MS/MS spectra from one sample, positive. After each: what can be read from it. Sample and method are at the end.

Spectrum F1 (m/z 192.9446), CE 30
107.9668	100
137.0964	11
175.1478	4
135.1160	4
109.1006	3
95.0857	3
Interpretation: No confident match or formula. RT = 17.9 min

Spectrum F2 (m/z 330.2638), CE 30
113.0598	100	C6H9O2+
67.0544	59	C5H7+
131.0708	44	C6H11O3+
85.0652	35	C5H9O+
313.2378	33	C18H33O4+
95.0858	27	C7H11+
107.9668	23
95.0494	21	C6H7O+
183.1735	18
312.3263	15
Interpretation: The ion is C18H36NO4+. Estimated probability 0.99. RT = 17.8 min

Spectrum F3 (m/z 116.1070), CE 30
98.0964	100	C6H12N+
74.0964	92	C4H12N+
70.0651	79	C4H8N+
116.1071	63	C6H14NO+ precursor
73.0284	52
72.0444	43	C3H6NO+
72.0807	22	C4H10N+
74.9379	19
88.0766	16	C4H10NO+
81.0704	15	C6H9+
Interpretation: The ion is C6H14NO+. Estimated probability 1.00. RT = 18.1 min

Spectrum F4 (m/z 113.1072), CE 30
113.1072	100	C6H13N2+ precursor
96.0811	24	C6H10N+
70.0652	21	C4H8N+
90.0011	17
65.9191	4
Interpretation: The ion is C6H13N2+. Estimated probability 0.97. RT = 17.9 min

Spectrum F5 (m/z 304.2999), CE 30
304.3000	100	C21H38N+ precursor
80.0499	16	C5H6N+
57.0701	2	C4H9+
71.0856	1	C5H11+
85.1015	1	C6H13+
135.0442	1
Interpretation: The ion is C21H38N+. Estimated probability 1.00. RT = 17.8 min

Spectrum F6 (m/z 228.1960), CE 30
95.0859	100	C7H11+
175.1482	74	C13H19+
193.1584	51	C13H21O+
109.1012	49	C8H13+
81.0703	45	C6H9+
83.0862	37	C6H11+
228.1958	34	C13H26NO2+ precursor
97.1012	26	C7H13+
67.0543	26	C5H7+
211.1696	22	C13H23O2+
Interpretation: The ion is C13H26NO2+. Estimated probability 1.00. RT = 17.9 min

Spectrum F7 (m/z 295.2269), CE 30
179.1431	100	C12H19O+
277.2165	75	C18H29O2+
71.0857	30	C5H11+
93.0703	30	C7H9+
135.1169	28	C10H15+
81.0704	24	C6H9+
99.0809	23	C6H11O+
121.1012	18	C9H13+
107.0859	17	C8H11+
95.0859	16	C7H11+
Interpretation: The ion is C18H31O3+. Estimated probability 1.00. RT = 17.8 min

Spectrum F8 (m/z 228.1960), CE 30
95.0858	100	C7H11+
175.1481	94	C13H19+
109.1011	69	C8H13+
193.1588	67	C13H21O+
81.0705	48	C6H9+
83.0859	43	C6H11+
228.1958	37	C13H26NO2+ precursor
67.0543	34	C5H7+
97.1015	34	C7H13+
211.1703	23	C13H23O2+
Interpretation: The ion is C13H26NO2+. Likely class: Fatty Acyls. Estimated probability 1.00. RT = 18.0 min

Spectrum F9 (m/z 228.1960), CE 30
95.0858	100	C7H11+
175.1484	81	C13H19+
193.1588	69	C13H21O+
109.1011	61	C8H13+
81.0703	39	C6H9+
83.0862	35	C6H11+
67.0544	33	C5H7+
228.1959	32	C13H26NO2+ precursor
97.1015	31	C7H13+
211.1698	30	C13H23O2+
Interpretation: The ion is C13H26NO2+. Estimated probability 1.00. RT = 18.1 min

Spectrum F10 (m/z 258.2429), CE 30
258.2434	100	C15H32NO2+ precursor
230.2481	77	C14H32NO+
240.2325	28	C15H30NO+
57.0701	9	C4H9+
62.0602	9	C2H8NO+
72.0444	7	C3H6NO+
58.0653	4	C3H8N+
212.2378	4	C14H30N+
71.0855	4	C5H11+
85.1017	2
Interpretation: Ion C15H32NO2+, likely [M+H]+ of C15H31NO2; structure open. Likely class: Carboxylic acids and derivatives. Estimated probability 0.93. RT = 18.0 min.
Structure candidates for C15H31NO2 [M+H]+, most likely first: 0.20 CCCCCCCCCCCCN(C=O)CCO (in silico); 0.80 none of these

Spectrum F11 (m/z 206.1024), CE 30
73.0285	100	C3H5O2+
160.0971	85	C7H14NO3+
206.1024	78	C8H16NO5+ precursor
114.0915	13	C6H12NO+
88.0761	12	C4H10NO+
116.0530	9
Interpretation: Ion C8H16NO5+, likely [M+H]+ of C8H15NO5; structure open. Likely class: Carboxylic acids and derivatives. Estimated probability 0.89. RT = 17.7 min.
Structure candidates for C8H15NO5 [M+H]+, most likely first: 0.12 O=COCCN(CCO)CCOC=O (in silico); 0.88 none of these

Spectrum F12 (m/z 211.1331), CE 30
211.1328	100	C12H19O3+ precursor
123.0804	43	C8H11O+
153.0912	35	C9H13O2+
193.1228	9	C12H17O2+
151.1125	8	C10H15O+
193.1595	7
109.1014	7	C8H13+
71.0494	6	C4H7O+
95.0858	5	C7H11+
98.9843	4
Interpretation: The ion is C12H19O3+. Estimated probability 1.00. RT = 17.8 min

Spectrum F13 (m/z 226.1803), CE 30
226.1798	100	C13H24NO2+ precursor
81.0705	74	C6H9+
173.1326	66	C13H17+
95.0858	50	C7H11+
180.1741	37	C12H22N+
163.1486	30	C12H19+
121.0998	27
107.0860	25	C8H11+
209.1543	24	C13H21O2+
Interpretation: The ion is C13H24NO2+. Estimated probability 0.98. RT = 18.0 min

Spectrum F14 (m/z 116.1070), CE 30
98.0968	100	C6H12N+
70.0653	78	C4H8N+
74.0964	77	C4H12N+
116.1069	65	C6H14NO+ precursor
73.0283	40
72.0443	36	C3H6NO+
74.9374	26
88.0758	18	C4H10NO+
Interpretation: The ion is C6H14NO+. Estimated probability 1.00. RT = 18.0 min

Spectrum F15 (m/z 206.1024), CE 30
73.0285	100	C3H5O2+
206.1027	95	C8H16NO5+ precursor
160.0968	85	C7H14NO3+
88.0761	12	C4H10NO+
114.0913	10	C6H12NO+
116.0527	9
182.9526	7
Interpretation: Ion C8H16NO5+, likely [M+H]+ of C8H15NO5; structure open. Likely class: Carboxylic acids and derivatives. Estimated probability 0.89. RT = 18.0 min.
Structure candidates for C8H15NO5 [M+H]+, most likely first: 0.12 O=COCCN(CCO)CCOC=O (in silico); 0.88 none of these

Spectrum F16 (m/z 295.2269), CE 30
277.2165	100	C18H29O2+
151.1121	26	C10H15O+
81.0706	13	C6H9+
67.0544	12	C5H7+
69.0700	12	C5H9+
93.0705	11	C7H9+
81.0339	11	C5H5O+
95.0493	10	C6H7O+
133.1013	10	C10H13+
95.0855	8	C7H11+
Interpretation: The ion is C18H31O3+. Likely class: Fatty Acyls. Estimated probability 1.00. RT = 18.0 min

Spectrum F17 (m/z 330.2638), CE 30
113.0597	100	C6H9O2+
67.0543	74	C5H7+
131.0701	52	C6H11O3+
313.2386	42	C18H33O4+
85.0654	40	C5H9O+
95.0492	23	C6H7O+
109.1012	18	C8H13+
95.0857	16	C7H11+
295.2267	15	C18H31O3+
107.9667	12
Interpretation: The ion is C18H36NO4+. Estimated probability 0.99. RT = 17.9 min

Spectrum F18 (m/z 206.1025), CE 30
73.0284	100	C3H5O2+
160.0972	94	C7H14NO3+
206.1025	78	C8H16NO5+ precursor
88.0760	13	C4H10NO+
116.0529	10
66.9007	7
183.7801	7
Interpretation: Ion C8H16NO5+, likely [M+H]+ of C8H15NO5; structure open. Likely class: Carboxylic acids and derivatives. Estimated probability 0.88. RT = 17.8 min.
Structure candidates for C8H15NO5 [M+H]+, most likely first: 0.12 O=COCCN(CCO)CCOC=O (in silico); 0.88 none of these

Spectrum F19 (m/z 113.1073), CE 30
113.1072	100	C6H13N2+ precursor
70.0653	24	C4H8N+
96.0811	22	C6H10N+
90.0010	13
54.0609	6
72.9373	6
Interpretation: The ion is C6H13N2+. Estimated probability 0.97. RT = 17.8 min

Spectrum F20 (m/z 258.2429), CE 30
258.2433	100	C15H32NO2+ precursor
230.2480	50	C14H32NO+
240.2323	21	C15H30NO+
57.0702	10	C4H9+
62.0603	9	C2H8NO+
72.0443	7	C3H6NO+
58.0653	6	C3H8N+
71.0853	5	C5H11+
212.2377	5	C14H30N+
210.9969	4
Interpretation: Ion C15H32NO2+, likely [M+H]+ of C15H31NO2; structure open. Likely class: Carboxylic acids and derivatives. Estimated probability 0.93. RT = 17.9 min.
Structure candidates for C15H31NO2 [M+H]+, most likely first: 0.20 CCCCCCCCCCCCN(C=O)CCO (in silico); 0.80 none of these

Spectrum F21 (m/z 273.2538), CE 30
228.1958	100	C13H26NO2+
74.0917	25
68.8928	25
Interpretation: The ion is C15H33N2O2+. Estimated probability 0.92. RT = 17.8 min

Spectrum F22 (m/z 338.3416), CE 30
338.3424	100	C22H44NO+ precursor
321.3151	23	C22H41O+
107.9668	20
69.0700	20	C5H9+
57.0702	19	C4H9+
303.3057	15	C22H39+
97.1016	14	C7H13+
83.0860	14	C6H11+
109.1014	9	C8H13+
81.0704	8	C6H9+
Interpretation: The ion is C22H44NO+. Estimated probability 1.00. RT = 17.6 min

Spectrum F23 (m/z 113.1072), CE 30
113.1073	100	C6H13N2+ precursor
96.0808	22	C6H10N+
70.0650	19	C4H8N+
90.0010	17
72.9372	5
84.0811	5	C5H10N+
Interpretation: The ion is C6H13N2+. Estimated probability 0.97. RT = 17.7 min

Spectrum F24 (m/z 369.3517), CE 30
369.3517	100	C27H45+ precursor
147.1168	22	C11H15+
161.1325	18	C12H17+
135.1171	16	C10H15+
109.1013	13	C8H13+
81.0703	12	C6H9+
95.0861	12	C7H11+
175.1485	10	C13H19+
149.1323	9	C11H17+
83.0860	8	C6H11+
Interpretation: The ion is C27H45+. Likely class: Steroids and steroid derivatives. Estimated probability 1.00. RT = 18.0 min

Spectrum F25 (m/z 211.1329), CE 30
211.1331	100	C12H19O3+ precursor
123.0804	52	C8H11O+
153.0911	39	C9H13O2+
208.8693	10
151.1116	7	C10H15O+
193.1234	7	C12H17O2+
95.0858	7	C7H11+
111.0441	5	C6H7O2+
98.9845	5
107.0852	4	C8H11+
Interpretation: The ion is C12H19O3+. Estimated probability 1.00. RT = 18.1 min

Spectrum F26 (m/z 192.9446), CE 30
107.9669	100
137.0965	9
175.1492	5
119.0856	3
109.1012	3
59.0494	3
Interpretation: Unassigned. RT = 18.0 min

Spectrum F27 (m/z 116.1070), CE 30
98.0968	100	C6H12N+
70.0653	71	C4H8N+
116.1072	69	C6H14NO+ precursor
74.0964	55	C4H12N+
73.0284	43
72.0444	38	C3H6NO+
72.0808	21	C4H10N+
74.9377	18
81.0704	15	C6H9+
88.0760	14	C4H10NO+
Interpretation: The ion is C6H14NO+. Estimated probability 1.00. RT = 17.6 min

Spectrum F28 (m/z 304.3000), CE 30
304.3001	100	C21H38N+ precursor
80.0499	16	C5H6N+
57.0701	2	C4H9+
263.9358	1
57.0530	1
71.0854	1	C5H11+
138.9871	1
277.7195	1
Interpretation: [M]+ of C21H38N: Cetylpyridinium, CCCCCCCCCCCCCCCC[n+]1ccccc1, or an isomer much like it. Likely class: Pyridines and derivatives. Estimated probability 0.96. RT = 18.1 min.
Structure candidates for C21H38N [M]+, most likely first: 0.96 Cetylpyridinium, CCCCCCCCCCCCCCCC[n+]1ccccc1; 0.04 none of these

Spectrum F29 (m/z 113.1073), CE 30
113.1073	100	C6H13N2+ precursor
70.0652	23	C4H8N+
90.0012	23
96.0812	14	C6H10N+
58.0653	6	C3H8N+
69.0448	5	C3H5N2+
75.0617	5
Interpretation: The ion is C6H13N2+. Estimated probability 0.97. RT = 18.0 min

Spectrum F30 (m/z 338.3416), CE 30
338.3418	100	C22H44NO+ precursor
69.0700	20	C5H9+
97.1016	19	C7H13+
321.3149	19	C22H41O+
83.0860	18	C6H11+
57.0703	17	C4H9+
107.9669	16
71.0855	12	C5H11+
303.3043	10	C22H39+
114.0918	9	C6H12NO+
Interpretation: The ion is C22H44NO+. Estimated probability 1.00. RT = 17.7 min

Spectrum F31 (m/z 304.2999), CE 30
304.3000	100	C21H38N+ precursor
80.0499	14	C5H6N+
57.0700	2	C4H9+
71.0855	1	C5H11+
76.0716	1
76.0762	1
261.2705	1
Interpretation: The ion is C21H38N+. Estimated probability 1.00. RT = 18.0 min

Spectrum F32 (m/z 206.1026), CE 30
73.0284	100	C3H5O2+
206.1024	82	C8H16NO5+ precursor
160.0968	72	C7H14NO3+
88.0760	14	C4H10NO+
114.0917	8	C6H12NO+
116.0521	8
182.9523	7
80.0054	6
Interpretation: Ion C8H16NO5+, likely [M+H]+ of C8H15NO5; structure open. Estimated probability 0.89. RT = 17.9 min.
Structure candidates for C8H15NO5 [M+H]+, most likely first: 0.12 O=COCCN(CCO)CCOC=O (in silico); 0.88 none of these

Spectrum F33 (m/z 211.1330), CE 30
211.1329	100	C12H19O3+ precursor
123.0804	44	C8H11O+
153.0910	40	C9H13O2+
111.0444	9	C6H7O2+
95.0860	9	C7H11+
109.1010	7	C8H13+
165.1271	6	C11H17O+
151.1129	6	C10H15O+
193.1233	5	C12H17O2+
81.0703	5	C6H9+
Interpretation: The ion is C12H19O3+. Estimated probability 1.00. RT = 17.9 min

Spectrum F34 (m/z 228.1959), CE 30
95.0859	100	C7H11+
175.1482	70	C13H19+
109.1012	67	C8H13+
193.1588	58	C13H21O+
81.0703	45	C6H9+
83.0861	38	C6H11+
228.1961	34	C13H26NO2+ precursor
67.0543	30	C5H7+
55.0546	26	C4H7+
208.8054	25
Interpretation: The ion is C13H26NO2+. Likely class: Fatty Acyls. Estimated probability 1.00. RT = 17.7 min

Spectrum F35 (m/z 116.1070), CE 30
98.0967	100	C6H12N+
70.0653	78	C4H8N+
116.1071	78	C6H14NO+ precursor
74.0965	62	C4H12N+
73.0284	46
72.0444	41	C3H6NO+
88.0760	21	C4H10NO+
92.9483	14
111.1081	13
89.1004	10
Interpretation: The ion is C6H14NO+. Estimated probability 1.00. RT = 17.7 min

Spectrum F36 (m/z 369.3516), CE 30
369.3519	100	C27H45+ precursor
147.1172	22	C11H15+
161.1324	18	C12H17+
81.0704	16	C6H9+
95.0858	14	C7H11+
135.1171	14	C10H15+
109.1011	11	C8H13+
123.1170	9	C9H15+
57.0701	8	C4H9+
107.0857	8	C8H11+
Interpretation: The ion is C27H45+. Likely class: Steroids and steroid derivatives. Estimated probability 1.00. RT = 17.9 min

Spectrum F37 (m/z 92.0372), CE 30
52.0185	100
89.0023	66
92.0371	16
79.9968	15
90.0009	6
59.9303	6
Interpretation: No confident match or formula. RT = 17.9 min

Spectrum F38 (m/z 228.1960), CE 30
95.0859	100	C7H11+
175.1484	90	C13H19+
109.1013	79	C8H13+
193.1590	63	C13H21O+
81.0701	57	C6H9+
83.0860	56	C6H11+
67.0544	41	C5H7+
97.1017	37	C7H13+
69.0700	37	C5H9+
228.1967	36	C13H26NO2+ precursor
Interpretation: The ion is C13H26NO2+. Likely class: Fatty Acyls. Estimated probability 1.00. RT = 17.8 min

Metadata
Acquired on: Thermo Q Exactive Orbitrap
Run type: pooled QC
This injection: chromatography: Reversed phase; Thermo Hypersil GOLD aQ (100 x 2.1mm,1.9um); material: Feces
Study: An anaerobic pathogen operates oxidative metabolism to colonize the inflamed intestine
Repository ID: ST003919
